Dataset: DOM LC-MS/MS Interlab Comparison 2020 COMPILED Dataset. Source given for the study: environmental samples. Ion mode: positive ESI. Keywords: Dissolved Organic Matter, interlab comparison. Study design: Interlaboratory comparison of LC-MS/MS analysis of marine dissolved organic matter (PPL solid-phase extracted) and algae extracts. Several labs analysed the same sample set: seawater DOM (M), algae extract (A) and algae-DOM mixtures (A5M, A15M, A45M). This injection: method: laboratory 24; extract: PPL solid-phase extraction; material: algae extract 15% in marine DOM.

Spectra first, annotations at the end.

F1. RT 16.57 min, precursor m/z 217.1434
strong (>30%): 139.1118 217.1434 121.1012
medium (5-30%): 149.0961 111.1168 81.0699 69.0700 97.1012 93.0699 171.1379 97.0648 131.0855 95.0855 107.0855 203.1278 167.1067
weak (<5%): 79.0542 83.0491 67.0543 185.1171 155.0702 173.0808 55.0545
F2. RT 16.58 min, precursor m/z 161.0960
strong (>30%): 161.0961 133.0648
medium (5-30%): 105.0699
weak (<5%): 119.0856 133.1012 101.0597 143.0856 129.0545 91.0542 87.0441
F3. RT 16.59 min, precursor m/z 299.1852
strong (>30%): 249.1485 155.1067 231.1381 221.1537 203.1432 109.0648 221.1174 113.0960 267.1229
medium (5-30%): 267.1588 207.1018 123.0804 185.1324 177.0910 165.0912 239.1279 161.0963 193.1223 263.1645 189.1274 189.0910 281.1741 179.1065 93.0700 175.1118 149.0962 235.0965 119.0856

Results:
F1 (217.1434): Putatively 10-Methoxy-10-oxodecanoic acid (C11H20O4, [M+H]+): COC(=O)CCCCCCCCC(=O)O. (Organic acids and derivatives / Hydroxy acids and derivatives).
Peak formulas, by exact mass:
  55.0545 C4H7+
  67.0543 C5H7+
  69.0700 C5H9+
  79.0542 C6H7+
  81.0699 C6H9+
  83.0491 C5H7O+
  93.0699 C7H9+
  95.0855 C7H11+
  97.0648 C6H9O+
  97.1012 C7H13+
  107.0855 C8H11+
  111.1168 C8H15+
  121.1012 C9H13+ loss of C2H8O4
  131.0855 C10H11+ loss of CH10O4
  139.1118 C9H15O+ loss of C2H6O3
  149.0961 C10H13O+ loss of CH8O3
  167.1067 C10H15O2+ loss of CH6O2
  171.1379 C10H19O2+ loss of CH2O2
  185.1171 C10H17O3+ loss of CH4O
  203.1278 C10H19O4+ loss of CH2
  217.1434 C11H21O4+ (precursor)
F2 (161.0960): Composition C11H13O+; not identified further. Possibly formed in the source.
Peak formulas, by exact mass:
  105.0699 C8H9+ loss of C3H4O
  119.0856 C9H11+ loss of C2H2O
  133.0648 C9H9O+ loss of C2H4
  133.1012 C10H13+ loss of CO
  143.0856 C11H11+ loss of H2O
  161.0961 C11H13O+ (precursor)
F3 (299.1852): Composition C16H27O5+; not identified further.
Peak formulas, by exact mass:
  93.0700 C7H9+
  109.0648 C7H9O+
  113.0960 C7H13O+
  119.0856 C9H11+
  123.0804 C8H11O+
  149.0962 C10H13O+
  155.1067 C9H15O2+
  161.0963 C11H13O+
  165.0912 C10H13O2+
  179.1065 C11H15O2+
  185.1324 C14H17+
  189.1274 C13H17O+
  193.1223 C12H17O2+
  203.1432 C14H19O+ loss of C2H8O4
  221.1174 C13H17O3+ loss of C3H10O2
  221.1537 C14H21O2+ loss of C2H6O3
  231.1381 C15H19O2+ loss of CH8O3
  239.1279 C13H19O4+ loss of C3H8O
  249.1485 C15H21O3+ loss of CH6O2
  263.1645 C16H23O3+ loss of 2 H2O
  267.1588 C15H23O4+ loss of CH4O
  281.1741 C16H25O4+ loss of H2O
